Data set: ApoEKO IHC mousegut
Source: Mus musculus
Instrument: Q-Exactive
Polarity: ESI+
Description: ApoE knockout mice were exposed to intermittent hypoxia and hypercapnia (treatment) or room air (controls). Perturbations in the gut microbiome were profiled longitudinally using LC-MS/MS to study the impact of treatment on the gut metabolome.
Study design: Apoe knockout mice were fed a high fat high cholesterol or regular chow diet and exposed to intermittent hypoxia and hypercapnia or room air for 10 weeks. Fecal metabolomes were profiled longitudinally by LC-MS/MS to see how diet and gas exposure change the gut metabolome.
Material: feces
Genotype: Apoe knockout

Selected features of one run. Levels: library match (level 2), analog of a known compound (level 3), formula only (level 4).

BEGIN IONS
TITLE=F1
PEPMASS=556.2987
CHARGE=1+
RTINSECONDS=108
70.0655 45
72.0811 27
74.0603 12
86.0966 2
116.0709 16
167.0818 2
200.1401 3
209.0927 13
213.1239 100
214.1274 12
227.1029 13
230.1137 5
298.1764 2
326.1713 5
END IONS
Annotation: C25H42N5O9+; most likely C25H41N5O9 as [M+H]+. No structure assigned. Estimated probability 0.99.
Peak formulas, by exact mass: 326.1713 C15H24N3O5+; 230.1137 C9H16N3O4+; 227.1029 C10H15N2O4+; 213.1239 C10H17N2O3+; 209.0927 C10H13N2O3+; 116.0709 C5H10NO2+; 74.0603 C3H8NO+; 72.0811 C4H10N+; 70.0655 C4H8N+
Possible structures for C25H41N5O9 [M+H]+ (probability): CC(=O)NC(C(=O)NC(C(=O)NC(C(=O)N1CCCC1C(=O)N1CCCC1C(=O)O)C(C)C)C(C)O)C(C)O (in silico) (0.20); none of these (0.80)

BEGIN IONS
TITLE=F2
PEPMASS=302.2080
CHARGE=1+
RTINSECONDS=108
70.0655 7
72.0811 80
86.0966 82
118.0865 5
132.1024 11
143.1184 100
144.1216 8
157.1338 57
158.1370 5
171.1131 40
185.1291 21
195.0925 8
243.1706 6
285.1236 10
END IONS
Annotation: C14H28N3O4+; most likely C14H27N3O4 as [M+H]+. No structure assigned. Estimated probability 0.98.
Peak formulas, by exact mass: 243.1706 C12H23N2O3+; 185.1291 C9H17N2O2+; 171.1131 C8H15N2O2+; 157.1338 C8H17N2O+; 143.1184 C7H15N2O+; 132.1024 C6H14NO2+; 118.0865 C5H12NO2+; 86.0966 C5H12N+; 72.0811 C4H10N+; 70.0655 C4H8N+
Possible structures for C14H27N3O4 [M+H]+ (probability): Ala-Val-Ile, CCC(C)C(NC(=O)C(NC(=O)C(C)N)C(C)C)C(=O)O (0.17); Ala-Val-Leu, CC(C)CC(NC(=O)C(NC(=O)C(C)N)C(C)C)C(=O)O (0.12); none of these (0.71)

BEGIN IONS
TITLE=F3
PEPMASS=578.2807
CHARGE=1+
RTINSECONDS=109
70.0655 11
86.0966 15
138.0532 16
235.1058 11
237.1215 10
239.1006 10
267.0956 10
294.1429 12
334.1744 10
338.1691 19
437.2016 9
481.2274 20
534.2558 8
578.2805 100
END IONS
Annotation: C25H41N5NaO9+; most likely C25H41N5O9 as [M+Na]+. No structure assigned. Estimated probability 0.91.
Peak formulas, by exact mass: 578.2805 precursor; 481.2274 C20H34N4NaO8+; 437.2016 C18H30N4NaO7+; 294.1429 C12H21N3NaO4+; 267.0956 C10H16N2NaO5+; 239.1006 C9H16N2NaO4+; 237.1215 C10H18N2NaO3+; 235.1058 C10H16N2NaO3+; 138.0532 C5H9NNaO2+; 86.0966 C5H12N+; 70.0655 C4H8N+

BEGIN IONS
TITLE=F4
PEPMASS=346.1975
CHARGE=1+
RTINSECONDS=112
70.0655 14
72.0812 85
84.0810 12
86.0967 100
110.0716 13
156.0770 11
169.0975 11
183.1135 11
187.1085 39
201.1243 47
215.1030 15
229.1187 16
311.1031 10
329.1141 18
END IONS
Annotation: C15H28N3O6+; most likely C15H27N3O6 as [M+H]+. No structure assigned. Estimated probability 0.95.
Peak formulas, by exact mass: 229.1187 C10H17N2O4+; 215.1030 C9H15N2O4+; 201.1243 C9H17N2O3+; 187.1085 C8H15N2O3+; 183.1135 C9H15N2O2+; 169.0975 C8H13N2O2+; 156.0770 C6H10N3O2+; 110.0716 C5H8N3+; 86.0967 C5H12N+; 84.0810 C5H10N+; 72.0812 C4H10N+; 70.0655 C4H8N+
Possible structures for C15H27N3O6 [M+H]+ (probability): Val-Asp-Ile, CCC(C)C(NC(=O)C(CC(=O)O)NC(=O)C(N)C(C)C)C(=O)O (0.09); Val-Asp-Leu, CC(C)CC(NC(=O)C(CC(=O)O)NC(=O)C(N)C(C)C)C(=O)O (0.07); none of these (0.84)

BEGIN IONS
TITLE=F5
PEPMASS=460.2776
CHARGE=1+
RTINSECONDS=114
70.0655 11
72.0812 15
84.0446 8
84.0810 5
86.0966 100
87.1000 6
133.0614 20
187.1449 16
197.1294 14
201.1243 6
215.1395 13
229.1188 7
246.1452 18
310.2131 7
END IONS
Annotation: C20H38N5O7+; most likely C20H37N5O7 as [M+H]+. No structure assigned. Estimated probability 0.99.
Peak formulas, by exact mass: 310.2131 C16H28N3O3+; 246.1452 C10H20N3O4+; 229.1188 C10H17N2O4+; 215.1395 C10H19N2O3+; 201.1243 C9H17N2O3+; 197.1294 C10H17N2O2+; 187.1449 C9H19N2O2+; 133.0614 C4H9N2O3+; 86.0966 C5H12N+; 84.0810 C5H10N+; 84.0446 C4H6NO+; 72.0812 C4H10N+; 70.0655 C4H8N+

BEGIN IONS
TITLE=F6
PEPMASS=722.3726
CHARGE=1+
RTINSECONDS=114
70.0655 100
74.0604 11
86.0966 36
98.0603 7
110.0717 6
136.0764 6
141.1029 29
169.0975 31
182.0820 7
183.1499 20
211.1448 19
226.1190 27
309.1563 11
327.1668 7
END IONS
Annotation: Ion formula C33H52N7O11+; adduct and structure open. Likely class: Polypeptides. Estimated probability 0.93.
Peak formulas, by exact mass: 226.1190 C10H16N3O3+; 211.1448 C11H19N2O2+; 183.1499 C10H19N2O+; 182.0820 C9H12NO3+; 169.0975 C8H13N2O2+; 141.1029 C7H13N2O+; 136.0764 C8H10NO+; 110.0717 C5H8N3+; 98.0603 C5H8NO+; 86.0966 C5H12N+; 74.0604 C3H8NO+; 70.0655 C4H8N+

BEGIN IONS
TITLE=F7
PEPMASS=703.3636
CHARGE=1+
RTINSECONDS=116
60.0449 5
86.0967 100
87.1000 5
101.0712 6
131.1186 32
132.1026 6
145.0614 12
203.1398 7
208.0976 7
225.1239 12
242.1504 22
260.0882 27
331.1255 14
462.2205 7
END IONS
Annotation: C29H51N8O12+; most likely C29H50N8O12 as [M+H]+. No structure assigned. Estimated probability 0.92.
Peak formulas, by exact mass: 462.2205 C18H32N5O9+; 260.0882 C9H14N3O6+; 242.1504 C11H20N3O3+; 225.1239 C11H17N2O3+; 208.0976 C11H14NO3+; 203.1398 C9H19N2O3+; 145.0614 C5H9N2O3+; 132.1026 C6H14NO2+; 131.1186 C6H15N2O+; 101.0712 C4H9N2O+; 86.0967 C5H12N+; 60.0449 C2H6NO+

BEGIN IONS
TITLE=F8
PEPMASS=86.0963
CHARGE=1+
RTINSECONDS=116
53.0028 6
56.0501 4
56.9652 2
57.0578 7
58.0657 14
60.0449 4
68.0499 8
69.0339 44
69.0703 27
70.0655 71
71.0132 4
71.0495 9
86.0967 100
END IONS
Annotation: Ion formula C5H12N+; adduct and structure open. May be an in-source fragment. Estimated probability 1.00.
Peak formulas, by exact mass: 86.0967 precursor; 70.0655 C4H8N+; 69.0703 C5H9+; 58.0657 C3H8N+; 56.0501 C3H6N+

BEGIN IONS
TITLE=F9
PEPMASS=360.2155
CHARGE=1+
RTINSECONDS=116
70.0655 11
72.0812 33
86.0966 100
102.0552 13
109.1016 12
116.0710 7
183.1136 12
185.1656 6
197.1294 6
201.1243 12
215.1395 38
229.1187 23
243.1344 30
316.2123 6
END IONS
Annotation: C16H30N3O6+; most likely C16H29N3O6 as [M+H]+. No structure assigned. Estimated probability 0.98.
Peak formulas, by exact mass: 243.1344 C11H19N2O4+; 229.1187 C10H17N2O4+; 215.1395 C10H19N2O3+; 201.1243 C9H17N2O3+; 197.1294 C10H17N2O2+; 185.1656 C10H21N2O+; 183.1136 C9H15N2O2+; 116.0710 C5H10NO2+; 109.1016 C8H13+; 102.0552 C4H8NO2+; 86.0966 C5H12N+; 72.0812 C4H10N+; 70.0655 C4H8N+
Possible structures for C16H29N3O6 [M+H]+ (probability): Ile-Glu-Val, CCC(C)C(N)C(=O)NC(CCC(=O)O)C(=O)NC(C(=O)O)C(C)C (0.43); Leu-Glu-Val, CC(C)CC(N)C(=O)NC(CCC(=O)O)C(=O)NC(C(=O)O)C(C)C (0.09); none of these (0.48)

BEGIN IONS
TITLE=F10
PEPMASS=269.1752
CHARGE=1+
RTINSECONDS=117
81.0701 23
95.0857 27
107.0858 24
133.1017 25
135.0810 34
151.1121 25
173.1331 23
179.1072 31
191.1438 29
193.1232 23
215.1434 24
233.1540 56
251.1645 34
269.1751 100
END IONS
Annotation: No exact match. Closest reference: Dihydroartemisinin, CC1CCC2C(C)C(O)OC3OC4(C)CCC1C32OO4 ([M+H-H2O]+ 267.1591), shifted by +2.0157 (+H2). That gives C15H25O4+. The link is tentative.
Peak formulas, by exact mass: 269.1751 precursor; 251.1645 C15H23O3+; 233.1540 C15H21O2+; 215.1434 C15H19O+; 193.1232 C12H17O2+; 191.1438 C13H19O+; 173.1331 C13H17+; 151.1121 C10H15O+; 135.0810 C9H11O+; 133.1017 C10H13+; 107.0858 C8H11+; 95.0857 C7H11+; 81.0701 C6H9+

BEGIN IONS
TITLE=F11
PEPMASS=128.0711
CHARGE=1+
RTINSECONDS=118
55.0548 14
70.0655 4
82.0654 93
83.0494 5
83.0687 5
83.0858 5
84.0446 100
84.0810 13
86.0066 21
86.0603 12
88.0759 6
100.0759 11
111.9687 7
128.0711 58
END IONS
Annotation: Level 3: related to the [M+H-H2O]+ ion of 5-aminopentanoate, NCCCCC(=O)O, with +CO (+27.9949 Da). Ion formula C6H10NO2+. The scaffold is a hypothesis.
Peak formulas, by exact mass: 128.0711 precursor; 100.0759 C5H10NO+; 86.0603 C4H8NO+; 84.0446 C4H6NO+; 83.0494 C5H7O+; 82.0654 C5H8N+; 55.0548 C4H7+

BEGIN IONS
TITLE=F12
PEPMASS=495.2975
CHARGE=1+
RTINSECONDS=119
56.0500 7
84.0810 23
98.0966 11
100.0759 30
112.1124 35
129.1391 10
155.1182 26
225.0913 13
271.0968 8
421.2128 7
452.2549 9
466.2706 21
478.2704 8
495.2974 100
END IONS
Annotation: C28H39N4O4+; most likely C28H38N4O4 as [M+H]+. No structure assigned. Estimated probability 0.95.
Peak formulas, by exact mass: 495.2974 precursor; 478.2704 C28H36N3O4+; 466.2706 C27H36N3O4+; 452.2549 C26H34N3O4+; 421.2128 C25H29N2O4+; 271.0968 C16H15O4+; 225.0913 C15H13O2+; 155.1182 C8H15N2O+; 129.1391 C7H17N2+; 112.1124 C7H14N+; 100.0759 C5H10NO+; 98.0966 C6H12N+; 84.0810 C5H10N+; 56.0500 C3H6N+
Possible structures for C28H38N4O4 [M+H]+ (probability): O=C1CC2NCCCNCCCCN(CCCN1)C(=O)CCc1ccc(O)c(c1)Oc1ccc2cc1 (in silico) (0.17); O=C1CC2NCCCNCCCCN(CCCN1)C(=O)C(Cc1ccc(O)cc1)c1cc2ccc1O (in silico) (0.03); none of these (0.80)

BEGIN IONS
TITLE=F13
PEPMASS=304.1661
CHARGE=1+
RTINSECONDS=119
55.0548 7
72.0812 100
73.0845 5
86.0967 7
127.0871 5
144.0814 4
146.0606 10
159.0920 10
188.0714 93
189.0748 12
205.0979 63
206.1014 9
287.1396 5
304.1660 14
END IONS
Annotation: [M+H]+ of Val-trp (C16H21N3O3); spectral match. CC(C)C(N)C(=O)NC(Cc1c[nH]c2ccccc12)C(=O)O A positional isomer or stereoisomer could give the same spectrum.
Peak formulas, by exact mass: 304.1660 precursor; 287.1396 C16H19N2O3+; 205.0979 C11H13N2O2+ (piece *NC(Cc1c[nH]c2ccccc12)C(=O)O); 188.0714 C11H10NO2+ (piece *C(Cc1c[nH]c2ccccc12)C(=O)O); 159.0920 C10H11N2+ tryptophan immonium; 146.0606 C9H8NO+; 144.0814 C10H10N+; 127.0871 C6H11N2O+; 86.0967 C5H12N+; 72.0812 C4H10N+ valine immonium; 55.0548 C4H7+

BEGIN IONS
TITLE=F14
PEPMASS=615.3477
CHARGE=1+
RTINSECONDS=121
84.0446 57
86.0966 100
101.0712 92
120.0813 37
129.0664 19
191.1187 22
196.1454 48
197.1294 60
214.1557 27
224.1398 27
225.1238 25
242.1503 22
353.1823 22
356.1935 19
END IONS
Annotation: C26H47N8O9+; most likely C26H46N8O9 as [M+H]+. No structure assigned. Estimated probability 0.99.
Peak formulas, by exact mass: 242.1503 C11H20N3O3+; 225.1238 C11H17N2O3+; 224.1398 C11H18N3O2+; 214.1557 C10H20N3O2+; 197.1294 C10H17N2O2+; 196.1454 C10H18N3O+; 191.1187 C11H15N2O+; 129.0664 C5H9N2O2+; 120.0813 C8H10N+; 101.0712 C4H9N2O+; 86.0966 C5H12N+; 84.0446 C4H6NO+

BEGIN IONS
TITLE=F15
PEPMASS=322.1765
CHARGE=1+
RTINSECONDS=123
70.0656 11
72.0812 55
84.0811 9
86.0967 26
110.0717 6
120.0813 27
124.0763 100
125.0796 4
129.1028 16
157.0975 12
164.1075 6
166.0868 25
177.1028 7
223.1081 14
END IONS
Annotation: C16H24N3O4+; most likely C16H23N3O4 as [M+H]+. No structure assigned. Estimated probability 1.00.
Peak formulas, by exact mass: 223.1081 C11H15N2O3+; 177.1028 C10H13N2O+; 166.0868 C9H12NO2+; 164.1075 C10H14NO+; 157.0975 C7H13N2O2+; 129.1028 C6H13N2O+; 124.0763 C7H10NO+; 120.0813 C8H10N+; 110.0717 C5H8N3+; 86.0967 C5H12N+; 84.0811 C5H10N+; 72.0812 C4H10N+; 70.0656 C4H8N+
Possible structures for C16H23N3O4 [M+H]+ (probability): Val-Gly-Phe, CC(C)C(N)C(=O)NCC(=O)NC(Cc1ccccc1)C(=O)O (0.48); none of these (0.52)

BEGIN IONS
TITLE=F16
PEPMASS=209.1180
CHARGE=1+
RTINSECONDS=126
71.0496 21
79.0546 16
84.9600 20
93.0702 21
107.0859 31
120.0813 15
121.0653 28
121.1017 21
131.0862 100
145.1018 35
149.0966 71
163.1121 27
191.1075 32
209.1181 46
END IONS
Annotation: Level 4: C12H17O3+.
Peak formulas, by exact mass: 209.1181 precursor; 191.1075 C12H15O2+; 163.1121 C11H15O+; 149.0966 C10H13O+; 145.1018 C11H13+; 131.0862 C10H11+; 121.1017 C9H13+; 121.0653 C8H9O+; 107.0859 C8H11+; 93.0702 C7H9+; 79.0546 C6H7+; 71.0496 C4H7O+

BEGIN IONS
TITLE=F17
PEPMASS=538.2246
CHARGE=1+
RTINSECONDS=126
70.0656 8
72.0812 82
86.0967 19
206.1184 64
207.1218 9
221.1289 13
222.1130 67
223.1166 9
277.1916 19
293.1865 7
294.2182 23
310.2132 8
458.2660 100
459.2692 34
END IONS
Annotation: C25H36N3O8S+; most likely C25H35N3O8S as [M+H]+. No structure assigned. Estimated probability 0.93.
Peak formulas, by exact mass: 458.2660 C25H36N3O5+; 310.2132 C16H28N3O3+; 294.2182 C16H28N3O2+; 293.1865 C16H25N2O3+; 277.1916 C16H25N2O2+; 222.1130 C12H16NO3+; 221.1289 C12H17N2O2+; 206.1184 C12H16NO2+; 86.0967 C5H12N+; 72.0812 C4H10N+; 70.0656 C4H8N+

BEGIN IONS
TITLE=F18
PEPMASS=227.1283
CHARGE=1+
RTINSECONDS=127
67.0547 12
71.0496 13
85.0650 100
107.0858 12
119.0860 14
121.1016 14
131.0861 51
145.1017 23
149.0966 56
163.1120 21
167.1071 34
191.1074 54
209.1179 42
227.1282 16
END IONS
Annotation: Formula C12H18O4, ion [M+H]+. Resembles 12-hydroxyjasmonic acid (C(C=CCCO)C1C(=O)CCC1CC(=O)O) but not peak for peak; possibly an isomer.
Peak formulas, by exact mass: 227.1282 precursor; 209.1179 C12H17O3+; 191.1074 C12H15O2+; 167.1071 C10H15O2+; 163.1120 C11H15O+; 149.0966 C10H13O+; 145.1017 C11H13+; 131.0861 C10H11+; 119.0860 C9H11+; 85.0650 C5H9O+; 71.0496 C4H7O+; 67.0547 C5H7+

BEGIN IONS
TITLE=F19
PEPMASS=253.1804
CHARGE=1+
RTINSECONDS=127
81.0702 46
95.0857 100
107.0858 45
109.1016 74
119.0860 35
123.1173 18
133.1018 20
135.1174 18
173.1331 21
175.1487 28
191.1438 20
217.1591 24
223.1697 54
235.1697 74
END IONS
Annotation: C15H25O3+; most likely C15H24O3 as [M+H]+. No structure assigned. Estimated probability 0.88.
Peak formulas, by exact mass: 235.1697 C15H23O2+; 223.1697 C14H23O2+; 217.1591 C15H21O+; 191.1438 C13H19O+; 175.1487 C13H19+; 173.1331 C13H17+; 135.1174 C10H15+; 133.1018 C10H13+; 123.1173 C9H15+; 119.0860 C9H11+; 109.1016 C8H13+; 107.0858 C8H11+; 95.0857 C7H11+; 81.0702 C6H9+

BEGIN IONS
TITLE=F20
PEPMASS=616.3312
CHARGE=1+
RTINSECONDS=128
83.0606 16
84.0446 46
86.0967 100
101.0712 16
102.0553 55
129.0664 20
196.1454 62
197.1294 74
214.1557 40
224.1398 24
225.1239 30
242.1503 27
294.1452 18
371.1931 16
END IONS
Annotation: C26H46N7O10+; most likely C26H45N7O10 as [M+H]+. No structure assigned. Estimated probability 0.97.
Peak formulas, by exact mass: 294.1452 C14H20N3O4+; 242.1503 C11H20N3O3+; 225.1239 C11H17N2O3+; 224.1398 C11H18N3O2+; 214.1557 C10H20N3O2+; 197.1294 C10H17N2O2+; 196.1454 C10H18N3O+; 129.0664 C5H9N2O2+; 102.0553 C4H8NO2+; 101.0712 C4H9N2O+; 86.0967 C5H12N+; 84.0446 C4H6NO+; 83.0606 C4H7N2+

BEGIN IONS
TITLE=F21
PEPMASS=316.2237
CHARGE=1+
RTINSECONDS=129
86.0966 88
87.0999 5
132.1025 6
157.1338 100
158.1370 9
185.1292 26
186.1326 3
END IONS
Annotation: C15H30N3O4+; most likely C15H29N3O4 as [M+H]+. No structure assigned. Estimated probability 1.00.
Peak formulas, by exact mass: 185.1292 C9H17N2O2+; 157.1338 C8H17N2O+; 132.1025 C6H14NO2+; 86.0966 C5H12N+
Possible structures for C15H29N3O4 [M+H]+ (probability): Ala-Ile-Ile, CCC(C)C(NC(=O)C(NC(=O)C(C)N)C(C)CC)C(=O)O (0.08); Ala-Ile-Leu, CCC(C)C(NC(=O)C(C)N)C(=O)NC(CC(C)C)C(=O)O (0.06); Ala-Leu-Ile, CCC(C)C(NC(=O)C(CC(C)C)NC(=O)C(C)N)C(=O)O (0.05); Ala-Leu-Leu, CC(C)CC(NC(=O)C(CC(C)C)NC(=O)C(C)N)C(=O)O (0.03); none of these (0.78)

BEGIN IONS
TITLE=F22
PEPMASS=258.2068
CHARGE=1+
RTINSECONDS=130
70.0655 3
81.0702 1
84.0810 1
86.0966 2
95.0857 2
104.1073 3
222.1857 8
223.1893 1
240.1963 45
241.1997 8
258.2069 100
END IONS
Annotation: C14H28NO3+; most likely C14H27NO3 as [M+H]+. No structure assigned. Estimated probability 0.94.
Peak formulas, by exact mass: 258.2069 precursor; 240.1963 C14H26NO2+; 222.1857 C14H24NO+; 104.1073 C5H14NO+; 95.0857 C7H11+; 70.0655 C4H8N+
Possible structures for C14H27NO3 [M+H]+ (probability): CC1NC(CCCCCCCC(=O)O)CCC1O (0.21); none of these (0.79)

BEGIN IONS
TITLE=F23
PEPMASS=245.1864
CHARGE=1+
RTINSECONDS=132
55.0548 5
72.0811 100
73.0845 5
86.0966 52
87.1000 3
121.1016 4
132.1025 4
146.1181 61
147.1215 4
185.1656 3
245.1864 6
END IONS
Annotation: C12H25N2O3+; most likely C12H24N2O3 as [M+H]+. No structure assigned. Likely class: Carboxylic acids and derivatives. Estimated probability 1.00.
Peak formulas, by exact mass: 245.1864 precursor; 146.1181 C7H16NO2+; 121.1016 C9H13+; 86.0966 C5H12N+; 72.0811 C4H10N+; 55.0548 C4H7+

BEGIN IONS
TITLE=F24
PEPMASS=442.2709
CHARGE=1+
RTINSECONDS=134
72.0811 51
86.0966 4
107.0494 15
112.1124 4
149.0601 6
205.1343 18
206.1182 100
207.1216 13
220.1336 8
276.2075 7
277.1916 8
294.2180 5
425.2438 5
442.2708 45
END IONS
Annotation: C25H36N3O4+; most likely C25H35N3O4 as [M+H]+. No structure assigned. Estimated probability 0.96.
Peak formulas, by exact mass: 442.2708 precursor; 425.2438 C25H33N2O4+; 294.2180 C16H28N3O2+; 277.1916 C16H25N2O2+; 276.2075 C16H26N3O+; 220.1336 C13H18NO2+; 206.1182 C12H16NO2+; 205.1343 C12H17N2O+; 149.0601 C9H9O2+; 107.0494 C7H7O+; 72.0811 C4H10N+
Possible structures for C25H35N3O4 [M+H]+ (probability): NCCCCN(CCCNC(=O)CCc1ccc(O)cc1)C(=O)CCc1ccc(O)cc1 (in silico) (0.17); O=C(CCc1ccc(O)cc1)NCCCCNCCCNC(=O)CCc1ccc(O)cc1 (in silico) (0.03); none of these (0.80)

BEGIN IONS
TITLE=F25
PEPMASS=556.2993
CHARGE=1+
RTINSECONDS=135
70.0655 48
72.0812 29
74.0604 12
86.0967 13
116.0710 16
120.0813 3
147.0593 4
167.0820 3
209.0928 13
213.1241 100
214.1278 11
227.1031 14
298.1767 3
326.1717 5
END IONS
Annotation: C25H42N5O9+; most likely C25H41N5O9 as [M+H]+. No structure assigned. Estimated probability 0.98.
Peak formulas, by exact mass: 326.1717 C15H24N3O5+; 227.1031 C10H15N2O4+; 213.1241 C10H17N2O3+; 209.0928 C10H13N2O3+; 116.0710 C5H10NO2+; 86.0967 C5H12N+; 74.0604 C3H8NO+; 72.0812 C4H10N+; 70.0655 C4H8N+
Possible structures for C25H41N5O9 [M+H]+ (probability): CC(=O)NC(C(=O)NC(C(=O)NC(C(=O)N1CCCC1C(=O)N1CCCC1C(=O)O)C(C)C)C(C)O)C(C)O (in silico) (0.20); none of these (0.80)

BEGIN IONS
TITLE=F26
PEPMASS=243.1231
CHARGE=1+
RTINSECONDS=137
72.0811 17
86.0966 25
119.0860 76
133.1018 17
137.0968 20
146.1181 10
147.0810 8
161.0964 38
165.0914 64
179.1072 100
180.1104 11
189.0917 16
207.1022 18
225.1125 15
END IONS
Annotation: Precursor ion composition C12H19O5+; no structure assigned.
Peak formulas, by exact mass: 225.1125 C12H17O4+; 207.1022 C12H15O3+; 189.0917 C12H13O2+; 179.1072 C11H15O2+; 165.0914 C10H13O2+; 161.0964 C11H13O+; 147.0810 C10H11O+; 137.0968 C9H13O+; 133.1018 C10H13+; 119.0860 C9H11+

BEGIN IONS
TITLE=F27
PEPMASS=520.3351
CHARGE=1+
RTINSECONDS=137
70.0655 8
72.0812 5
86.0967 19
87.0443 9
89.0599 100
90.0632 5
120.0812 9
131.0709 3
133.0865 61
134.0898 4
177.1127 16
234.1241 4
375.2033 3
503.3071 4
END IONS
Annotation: Ion formula C22H50NO12+; adduct and structure open. Estimated probability 0.98.
Peak formulas, by exact mass: 503.3071 C22H47O12+; 177.1127 C8H17O4+; 133.0865 C6H13O3+; 89.0599 C4H9O2+; 87.0443 C4H7O2+

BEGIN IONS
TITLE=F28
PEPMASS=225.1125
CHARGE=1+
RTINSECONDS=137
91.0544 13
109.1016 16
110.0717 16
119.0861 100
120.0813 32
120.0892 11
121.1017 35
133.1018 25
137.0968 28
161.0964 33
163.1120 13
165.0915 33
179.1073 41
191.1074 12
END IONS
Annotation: Precursor ion composition C12H17O4+; no structure assigned.
Peak formulas, by exact mass: 179.1073 C11H15O2+; 165.0915 C10H13O2+; 163.1120 C11H15O+; 161.0964 C11H13O+; 137.0968 C9H13O+; 133.1018 C10H13+; 121.1017 C9H13+; 119.0861 C9H11+; 109.1016 C8H13+; 91.0544 C7H7+

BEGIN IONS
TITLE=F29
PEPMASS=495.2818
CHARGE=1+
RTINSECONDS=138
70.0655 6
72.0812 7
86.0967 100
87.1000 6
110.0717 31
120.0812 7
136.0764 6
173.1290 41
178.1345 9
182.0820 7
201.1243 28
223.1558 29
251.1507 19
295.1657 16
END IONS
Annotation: C24H39N4O7+; most likely C24H38N4O7 as [M+H]+. No structure assigned. Estimated probability 0.98.
Peak formulas, by exact mass: 295.1657 C15H23N2O4+; 223.1558 C11H19N4O+; 201.1243 C9H17N2O3+; 182.0820 C9H12NO3+; 178.1345 C10H16N3+; 173.1290 C8H17N2O2+; 136.0764 C8H10NO+; 120.0812 C8H10N+; 110.0717 C5H8N3+; 86.0967 C5H12N+; 72.0812 C4H10N+; 70.0655 C4H8N+
Possible structures for C24H38N4O7 [M+H]+ (probability): CCC(C)C(NC(=O)C(N)CO)C(=O)NC(C(=O)NC(Cc1ccc(O)cc1)C(=O)O)C(C)CC (in silico) (0.06); CCC(C)C(NC(=O)C(N)CO)C(=O)NC(CC(C)C)C(=O)NC(Cc1ccc(O)cc1)C(=O)O (in silico) (0.04); none of these (0.90)

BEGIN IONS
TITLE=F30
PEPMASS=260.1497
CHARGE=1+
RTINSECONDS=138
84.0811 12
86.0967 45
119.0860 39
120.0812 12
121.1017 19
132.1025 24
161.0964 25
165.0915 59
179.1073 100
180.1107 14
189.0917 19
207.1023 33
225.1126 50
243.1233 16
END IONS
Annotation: Ion formula C12H22NO5+; adduct and structure open. Estimated probability 1.00.
Peak formulas, by exact mass: 243.1233 C12H19O5+; 225.1126 C12H17O4+; 207.1023 C12H15O3+; 189.0917 C12H13O2+; 179.1073 C11H15O2+; 165.0915 C10H13O2+; 161.0964 C11H13O+; 121.1017 C9H13+; 119.0860 C9H11+

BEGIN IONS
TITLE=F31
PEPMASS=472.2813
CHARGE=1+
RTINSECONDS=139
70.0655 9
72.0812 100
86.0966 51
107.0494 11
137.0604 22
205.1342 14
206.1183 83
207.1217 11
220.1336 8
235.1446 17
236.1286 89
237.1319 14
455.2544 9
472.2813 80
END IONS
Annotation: C26H38N3O5+; most likely C26H37N3O5 as [M+H]+. No structure assigned. Estimated probability 0.94.
Peak formulas, by exact mass: 472.2813 precursor; 455.2544 C26H35N2O5+; 236.1286 C13H18NO3+; 235.1446 C13H19N2O2+; 220.1336 C13H18NO2+; 206.1183 C12H16NO2+; 205.1342 C12H17N2O+; 137.0604 C8H9O2+; 107.0494 C7H7O+; 86.0966 C5H12N+; 72.0812 C4H10N+; 70.0655 C4H8N+
Possible structures for C26H37N3O5 [M+H]+ (probability): COc1cc(CCC(=O)NCCCN(CCCCN)C(=O)CCc2ccc(O)cc2)ccc1O (in silico) (0.12); COc1cc(CCC(=O)N(CCCCN)CCCNC(=O)CCc2ccc(O)cc2)ccc1O (in silico) (0.05); none of these (0.83)

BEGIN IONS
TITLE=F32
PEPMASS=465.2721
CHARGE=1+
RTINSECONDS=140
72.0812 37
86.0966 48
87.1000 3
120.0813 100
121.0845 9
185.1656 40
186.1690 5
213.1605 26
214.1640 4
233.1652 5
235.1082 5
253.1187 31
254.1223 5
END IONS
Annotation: Ion formula C23H37N4O6+; adduct and structure open. Estimated probability 1.00.
Peak formulas, by exact mass: 253.1187 C12H17N2O4+; 235.1082 C12H15N2O3+; 233.1652 C14H21N2O+; 213.1605 C11H21N2O2+; 185.1656 C10H21N2O+; 120.0813 C8H10N+; 86.0966 C5H12N+; 72.0812 C4H10N+

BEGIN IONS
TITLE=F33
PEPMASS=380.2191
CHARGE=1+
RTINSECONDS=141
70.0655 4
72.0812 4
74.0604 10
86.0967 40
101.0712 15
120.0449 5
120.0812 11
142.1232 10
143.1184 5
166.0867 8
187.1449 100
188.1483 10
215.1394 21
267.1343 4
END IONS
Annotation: C19H30N3O5+; most likely C19H29N3O5 as [M+H]+. No structure assigned. Estimated probability 0.99.
Peak formulas, by exact mass: 267.1343 C13H19N2O4+; 215.1394 C10H19N2O3+; 187.1449 C9H19N2O2+; 166.0867 C9H12NO2+; 143.1184 C7H15N2O+; 142.1232 C8H16NO+; 120.0812 C8H10N+; 120.0449 C7H6NO+; 101.0712 C4H9N2O+; 86.0967 C5H12N+; 74.0604 C3H8NO+
Possible structures for C19H29N3O5 [M+H]+ (probability): Thr-Ile-Phe, CCC(C)C(NC(=O)C(N)C(C)O)C(=O)NC(Cc1ccccc1)C(=O)O (0.44); Thr-Leu-Phe, CC(C)CC(NC(=O)C(N)C(C)O)C(=O)NC(Cc1ccccc1)C(=O)O (0.07); none of these (0.49)
